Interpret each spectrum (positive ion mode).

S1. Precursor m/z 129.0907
55.0549 [0.63](C4H7+ (loss of C3H6O2))  57.0705 [0.11](C4H9+ (loss of C3H4O2))  59.0496 [0.10](C3H7O+ (loss of C4H6O))
67.0546 [0.06](C5H7+ (loss of C2H6O2))  69.0704 [1.00](C5H9+ (loss of C2H4O2))  70.9422 [0.09]
71.0496 [0.53](C4H7O+ (loss of C3H6O))  73.0654 [0.19](C4H9O+ (loss of C3H4O))  83.0494 [0.15](C5H7O+ (loss of C2H6O))
83.0859 [0.73](C6H11+ (loss of CH2O2))  84.0446 [0.10]  84.0810 [0.06]
88.0760 [0.36]  93.0704 [0.09](C7H9+ (loss of 2 H2O))  111.0440 [0.09]
111.0804 [0.44](C7H11O+ (loss of H2O))  111.1169 [0.12]  129.0909 [0.18](precursor)
Which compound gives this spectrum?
Ion C7H13O2+, likely [M+H]+ of C7H12O2; structure open. (p = 0.92). Retention 6.2 min.

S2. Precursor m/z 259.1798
101.0599 [0.05]  105.0335 [0.07](C7H5O+ (loss of C9H18N2))  109.1012 [0.06](C8H13+ (loss of C8H10N2O))
111.0441 [0.12]  113.9638 [0.11]  125.0598 [0.22]
129.1384 [0.38](C7H17N2+ (loss of C9H6O))  131.0491 [1.00](C9H7O+ (loss of C7H16N2))  169.0492 [0.38]
172.9436 [0.07]  191.0590 [0.09]  219.0541 [0.08]
226.2656 [0.05]  249.0005 [0.06]
Identity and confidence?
Ion C16H23N2O+, likely [M+H]+ of C16H22N2O; structure open. Class: Cinnamic acids and derivatives. (p = 0.95). Retention 6.2 min.
Candidates for C16H22N2O [M+H]+, with the chance of each: 0.41 CC1CN(C(=O)C=Cc2ccccc2)C(C)CN1C | 0.06 N-methyl-N-(1-methylpiperidin-4-yl)-3-phenylprop-2-enamide, CN1CCC(N(C)C(=O)C=Cc2ccccc2)CC1 | 0.06 3-phenyl-1-(4-propylpiperazin-1-yl)prop-2-en-1-one, CCCN1CCN(C(=O)C=Cc2ccccc2)CC1 | 0.03 3-phenyl-N-propyl-N-pyrrolidin-3-ylprop-2-enamide, CCCN(C(=O)C=Cc1ccccc1)C1CCNC1 | 0.44 none of these

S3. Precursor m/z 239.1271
59.0498 [0.38](C3H7O+ (loss of C10H12O3))  62.0248 [0.02]  89.0602 [0.06](C4H9O2+ (loss of C9H10O2))
91.0546 [0.05](C7H7+ (loss of C6H12O4))  95.0860 [0.03]  99.9617 [0.02]
101.0603 [0.03]  103.0753 [0.04](C5H11O2+ (loss of C8H8O2))  105.0336 [1.00](C7H5O+ (loss of C6H14O3))
119.0857 [0.05](C9H11+ (loss of C4H8O4))  126.9540 [0.03]  127.0045 [0.03]
149.0228 [0.03]  149.0596 [0.04]  163.0749 [0.80](C10H11O2+ (loss of C3H8O2))
164.0781 [0.04]  198.1198 [0.03]  221.0838 [0.03]
Best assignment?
Ion C13H19O4+, likely [M+H]+ of C13H18O4; structure open. (p = 0.99). Retention 6.2 min.
Candidates for C13H18O4 [M+H]+, with the chance of each: 0.14 2-[2-(2-methoxyethoxy)ethoxy]-1-phenylethanone, COCCOCCOCC(=O)c1ccccc1 | 0.09 1-(2-hydroxypropoxy)propan-2-yl benzoate, CC(O)COCC(C)OC(=O)c1ccccc1 | 0.77 none of these

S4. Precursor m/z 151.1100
59.0497 [0.24](C3H7O+ (loss of C7H8))  73.0653 [1.00](C4H9O+ (loss of C6H6))  81.0704 [0.09](C6H9+ (loss of C4H6O))
89.0601 [0.86]  91.0546 [0.12](C7H7+ (loss of C3H8O))  93.0700 [0.23](C7H9+ (loss of C3H6O))
95.0859 [0.09](C7H11+ (loss of C3H4O))  105.0700 [0.07](C8H9+ (loss of C2H6O))  107.0856 [0.43](C8H11+ (loss of C2H4O))
109.0647 [0.34](C7H9O+ (loss of C3H6))  109.1013 [0.12](C8H13+ (loss of C2H2O))  117.0911 [0.17]
123.0806 [0.12](C8H11O+ (loss of C2H4))  123.1168 [0.04](C9H15+ (loss of CO))  132.9584 [0.08]
133.1005 [0.17](C10H13+ (loss of H2O))  135.1012 [0.37]  151.1118 [0.23](precursor)
Best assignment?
Composition C10H15O+; not identified further. (p = 0.92). Retention 6.3 min.

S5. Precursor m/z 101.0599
55.0549 [1.00](C4H7+ (loss of CH2O2))  56.9654 [0.17]  57.0340 [0.03]
57.0706 [0.08](C4H9+ (loss of CO2))  58.0657 [0.04]  59.0498 [0.34](C3H7O+ (loss of C2H2O))
60.0452 [0.05]  63.0372 [0.03]  63.9192 [0.03]
63.9634 [0.03]  73.0654 [0.04]  74.0605 [0.17]
74.0969 [0.15]  79.0184 [0.14]  83.0495 [0.88](C5H7O+ (loss of H2O))
85.0289 [0.05](C4H5O2+ (loss of CH4))  88.0232 [0.04]  101.0599 [0.87](precursor)
Best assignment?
Ion C5H9O2+, likely [M+H]+ of C5H8O2; structure open. (p = 0.99). Retention 6.3 min.
Candidates for C5H8O2 [M+H]+, with the chance of each: 0.35 Acetylacetone, CC(=O)CC(C)=O | 0.10 4-Oxopentanal, CC(=O)CCC=O | 0.09 Glutaraldehyde, O=CCCCC=O | 0.46 none of these

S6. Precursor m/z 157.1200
55.0548 [0.27](C4H7+ (loss of C5H10O2))  69.0704 [1.00](C5H9+ (loss of C4H8O2))  78.9976 [0.28]
81.0704 [0.35](C6H9+ (loss of C3H8O2))  83.0859 [0.26](C6H11+ (loss of C3H6O2))  93.0701 [0.63](C7H9+ (loss of C2H8O2))
95.0857 [0.50](C7H11+ (loss of C2H6O2))  97.0650 [0.65](C6H9O+ (loss of C3H8O))  97.1015 [0.38](C7H13+ (loss of C2H4O2))
102.0917 [0.32]  106.9920 [0.90]  111.0805 [0.52](C7H11O+ (loss of C2H6O))
111.1171 [0.23](C8H15+ (loss of CH2O2))  111.9684 [1.00]  121.1011 [0.53](C9H13+ (loss of 2 H2O))
125.0024 [0.23]  139.0750 [0.37]  139.1114 [0.75](C9H15O+ (loss of H2O))
Annotation?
Composition C9H17O2+; not identified further. (p = 0.92). Retention 6.3 min.

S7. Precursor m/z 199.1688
55.0549 [0.07](C4H7+ (loss of C8H16O2))  57.0705 [0.03]  67.0548 [0.02]
69.0339 [0.03]  69.0704 [1.00](C5H9+ (loss of C7H14O2))  74.0969 [0.18]
81.0703 [0.03]  83.0859 [0.09](C6H11+ (loss of C6H12O2))  93.0700 [0.03]
100.0759 [0.05]  106.9922 [0.02]  107.0855 [0.02]
111.1168 [0.49](C8H15+ (loss of C4H8O2))  114.9720 [0.04]  121.1015 [0.02]
128.9507 [0.03]
What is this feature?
Composition C12H23O2+; not identified further. (p = 1.00). Retention 6.3 min.

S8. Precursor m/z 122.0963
56.9653 [0.02]  67.0546 [0.05](C5H7+ (loss of C3H5N))  68.9825 [0.01]
78.9974 [0.02]  79.0182 [0.05]  79.0547 [0.14](C6H7+ (loss of C2H5N))
81.0702 [0.10](C6H9+ (loss of C2H3N))  85.9634 [0.02]  86.9929 [0.05]
93.0580 [0.01]  94.0653 [0.06](C6H8N+ (loss of C2H4))  95.0492 [0.05]
95.0857 [0.05](C7H11+ (loss of HCN))  97.0074 [0.01]  104.0088 [0.05]
105.0032 [0.02]  105.0336 [0.07]  122.0962 [1.00](precursor)
Which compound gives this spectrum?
Composition C8H12N+; not identified further. (p = 0.93). Retention 6.3 min.

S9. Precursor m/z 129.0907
55.0549 [0.61](C4H7+ (loss of C3H6O2))  57.0704 [0.10](C4H9+ (loss of C3H4O2))  59.0497 [0.14](C3H7O+ (loss of C4H6O))
68.9975 [0.04]  69.0704 [1.00](C5H9+ (loss of C2H4O2))  70.9424 [0.05]
71.0496 [0.61](C4H7O+ (loss of C3H6O))  73.0653 [0.18](C4H9O+ (loss of C3H4O))  83.0495 [0.13](C5H7O+ (loss of C2H6O))
83.0859 [0.67](C6H11+ (loss of CH2O2))  84.0448 [0.12]  84.0812 [0.05]
88.0759 [0.30]  93.0702 [0.10](C7H9+ (loss of 2 H2O))  101.0598 [0.11](C5H9O2+ (loss of C2H4))
111.0803 [0.47](C7H11O+ (loss of H2O))  111.1169 [0.11]  129.0909 [0.17](precursor)
What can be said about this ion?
Ion C7H13O2+, likely [M+H]+ of C7H12O2; structure open. (p = 0.92). Retention 6.4 min.

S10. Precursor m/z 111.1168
55.0185 [0.04]  55.0549 [0.25](C4H7+ (loss of C4H8))  56.9655 [0.30]
67.0547 [0.08](C5H7+ (loss of C3H8))  69.0704 [1.00](C5H9+ (loss of C3H6))  72.0141 [0.03]
79.0183 [0.17]  79.0549 [0.04]  83.0499 [0.07]
83.0860 [0.09](C6H11+ (loss of C2H4))  83.9742 [0.04]  88.0047 [0.16]
88.0235 [0.05]  91.0546 [0.09]  93.0702 [0.21]
95.0494 [0.09]  97.0096 [0.06]  104.8814 [0.03]
Annotation?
Composition C8H15+; not identified further. (p = 1.00). Retention 6.4 min.

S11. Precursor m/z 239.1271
59.0499 [0.39](C3H7O+ (loss of C10H12O3))  91.0545 [0.04]  103.0756 [0.06](C5H11O2+ (loss of C8H8O2))
105.0336 [1.00](C7H5O+ (loss of C6H14O3))  110.9450 [0.03]  119.0859 [0.05](C9H11+ (loss of C4H8O4))
163.0748 [0.71](C10H11O2+ (loss of C3H8O2))
What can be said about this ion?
Ion C13H19O4+, likely [M+H]+ of C13H18O4; structure open. (p = 0.99). Retention 6.4 min.
Candidates for C13H18O4 [M+H]+, with the chance of each: 0.14 2-[2-(2-methoxyethoxy)ethoxy]-1-phenylethanone, COCCOCCOCC(=O)c1ccccc1 | 0.09 1-(2-hydroxypropoxy)propan-2-yl benzoate, CC(O)COCC(C)OC(=O)c1ccccc1 | 0.77 none of these

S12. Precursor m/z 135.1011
59.0499 [0.05](C3H7O+ (loss of C3H8O2))  73.0289 [0.02]  73.0653 [1.00](C4H9O+ (loss of C2H6O2))
74.0685 [0.04]  89.0599 [0.20](C4H9O2+ (loss of C2H6O))  95.0494 [0.07]
107.0491 [0.06]
Best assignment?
Composition C6H15O3+; not identified further. (p = 1.00). Retention 6.4 min.

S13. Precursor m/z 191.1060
57.0704 [0.11](C4H9+ (loss of C8H6O2))  59.0498 [0.53](C3H7O+ (loss of C9H8O))  95.0857 [0.05](C7H11+ (loss of C5H4O2))
101.0596 [0.06](C5H9O2+ (loss of C7H6))  119.0495 [0.11](C8H7O+ (loss of C4H8O))  121.0643 [0.39](C8H9O+ (loss of C4H6O))
126.9715 [0.06]  131.0850 [0.05](C10H11+ (loss of C2H4O2))  145.1008 [0.11](C11H13+ (loss of CH2O2))
149.0229 [0.08]  149.9613 [0.07]  150.0264 [0.07]
154.9316 [0.11]  154.9673 [0.06]  172.9424 [0.23]
173.0952 [0.48](C12H13O+ (loss of H2O))  174.0541 [0.10]  191.1061 [1.00](precursor)
What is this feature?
Composition C12H15O2+; not identified further. (p = 0.99). Retention 6.5 min.

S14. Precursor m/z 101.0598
55.0184 [0.04]  55.0550 [0.88](C4H7+ (loss of CH2O2))  56.0581 [0.04]
56.9655 [0.29]  57.0705 [0.06](C4H9+ (loss of CO2))  58.0656 [0.05]
59.0498 [0.51](C3H7O+ (loss of C2H2O))  59.0610 [0.07]  60.0450 [0.05]
67.9453 [0.03]  73.0653 [0.03]  74.0605 [0.16]
74.0969 [0.22]  74.9080 [0.03]  79.0182 [0.05]
83.0495 [1.00](C5H7O+ (loss of H2O))  85.0288 [0.07](C4H5O2+ (loss of CH4))  101.0598 [0.79](precursor)
What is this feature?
Ion C5H9O2+, likely [M+H]+ of C5H8O2; structure open. (p = 0.99). Retention 6.5 min.
Candidates for C5H8O2 [M+H]+, with the chance of each: 0.19 Acetylacetone, CC(=O)CC(C)=O | 0.10 4-Oxopentanal, CC(=O)CCC=O | 0.09 Glutaraldehyde, O=CCCCC=O | 0.62 none of these

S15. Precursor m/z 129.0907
55.0550 [0.67](C4H7+ (loss of C3H6O2))  57.0705 [0.10](C4H9+ (loss of C3H4O2))  59.0498 [0.20](C3H7O+ (loss of C4H6O))
68.9975 [0.05]  69.0705 [1.00](C5H9+ (loss of C2H4O2))  71.0497 [0.58](C4H7O+ (loss of C3H6O))
73.0653 [0.26](C4H9O+ (loss of C3H4O))  83.0495 [0.10](C5H7O+ (loss of C2H6O))  83.0860 [0.79](C6H11+ (loss of CH2O2))
84.0447 [0.06]  84.0812 [0.06]  88.0760 [0.34]
93.0699 [0.05](C7H9+ (loss of 2 H2O))  101.0597 [0.10](C5H9O2+ (loss of C2H4))  111.0805 [0.47](C7H11O+ (loss of H2O))
111.1168 [0.06]  111.9683 [0.06]  129.0909 [0.20](precursor)
Which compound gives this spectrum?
Ion C7H13O2+, likely [M+H]+ of C7H12O2; structure open. (p = 0.92). Retention 6.5 min.

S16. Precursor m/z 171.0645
67.0547 [0.19](C5H7+ (loss of C3H4O4))  69.0704 [0.42](C5H9+ (loss of C3H2O4))  83.0495 [0.17](C5H7O+ (loss of C3H4O3))
83.0859 [0.18](C6H11+ (loss of C2O4))  85.0288 [0.21](C4H5O2+ (loss of C4H6O2))  93.0703 [0.19](C7H9+ (loss of CH2O4))
95.0860 [0.13]  97.0649 [0.49](C6H9O+ (loss of C2H2O3))  107.0854 [0.28]
109.1012 [0.14]  111.0440 [0.30](C6H7O2+ (loss of C2H4O2))  113.0232 [1.00](C5H5O3+ (loss of C3H6O))
125.0594 [0.78](C7H9O2+ (loss of CH2O2))  125.0954 [0.24]  135.1164 [0.20]
153.0909 [0.19]  153.1274 [0.14]  171.0650 [0.24](precursor)
Identity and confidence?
Ion C8H11O4+, likely [M+H]+ of C8H10O4; structure open. (p = 0.85). Retention 6.5 min.

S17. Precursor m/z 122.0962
56.9653 [0.02]  67.0546 [0.05](C5H7+ (loss of C3H5N))  77.0388 [0.01](C6H5+ (loss of C2H7N))
78.9973 [0.02]  79.0183 [0.05]  79.0546 [0.16](C6H7+ (loss of C2H5N))
81.0702 [0.15](C6H9+ (loss of C2H3N))  85.9458 [0.01]  86.9928 [0.06]
94.0652 [0.06](C6H8N+ (loss of C2H4))  95.0491 [0.06]  95.0856 [0.07](C7H11+ (loss of HCN))
97.0076 [0.02]  104.0086 [0.02]  105.0033 [0.02]
105.0336 [0.05]  107.0728 [0.01]  122.0962 [1.00](precursor)
Best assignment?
Composition C8H12N+; not identified further. (p = 0.93). Retention 6.5 min.

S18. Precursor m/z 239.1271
59.0498 [0.41](C3H7O+ (loss of C10H12O3))  87.0441 [0.04]  89.0600 [0.10](C4H9O2+ (loss of C9H10O2))
91.0546 [0.06](C7H7+ (loss of C6H12O4))  95.0496 [0.03]  95.0858 [0.04](C7H11+ (loss of C6H8O4))
101.0601 [0.04](C5H9O2+ (loss of C8H10O2))  103.0754 [0.09](C5H11O2+ (loss of C8H8O2))  105.0336 [1.00](C7H5O+ (loss of C6H14O3))
106.0371 [0.03]  119.0853 [0.08](C9H11+ (loss of C4H8O4))  123.0804 [0.03]
135.1169 [0.09](C10H15+ (loss of C3H4O4))  149.0229 [0.04]  149.0595 [0.03]
163.0749 [0.81](C10H11O2+ (loss of C3H8O2))  195.1219 [0.04]  203.1793 [0.03]
Annotation?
Ion C13H19O4+, likely [M+H]+ of C13H18O4; structure open. (p = 0.97). Retention 6.6 min.
Candidates for C13H18O4 [M+H]+, with the chance of each: 0.14 2-[2-(2-methoxyethoxy)ethoxy]-1-phenylethanone, COCCOCCOCC(=O)c1ccccc1 | 0.09 1-(2-hydroxypropoxy)propan-2-yl benzoate, CC(O)COCC(C)OC(=O)c1ccccc1 | 0.77 none of these

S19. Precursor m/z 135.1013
59.0498 [0.05](C3H7O+ (loss of C3H8O2))  73.0290 [0.02]  73.0653 [1.00](C4H9O+ (loss of C2H6O2))
74.0686 [0.03]  89.0600 [0.21](C4H9O2+ (loss of C2H6O))  91.0545 [0.02]
95.0493 [0.06]  107.0492 [0.08]  107.0854 [0.02]
117.0905 [0.02]
What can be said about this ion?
Composition C6H15O3+; not identified further. (p = 1.00). Retention 6.6 min.

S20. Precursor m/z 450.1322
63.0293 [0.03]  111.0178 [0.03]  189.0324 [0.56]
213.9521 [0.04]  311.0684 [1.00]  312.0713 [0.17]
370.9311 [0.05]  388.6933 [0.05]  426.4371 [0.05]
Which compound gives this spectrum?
No annotation. Retention 6.6 min.

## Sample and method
Organisms in the study include: Bacteria, Fungi
Acquired on: Q Exactive Plus
Sample: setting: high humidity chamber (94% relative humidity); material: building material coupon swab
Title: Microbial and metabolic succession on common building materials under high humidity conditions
Tags: metabolomics, built environment
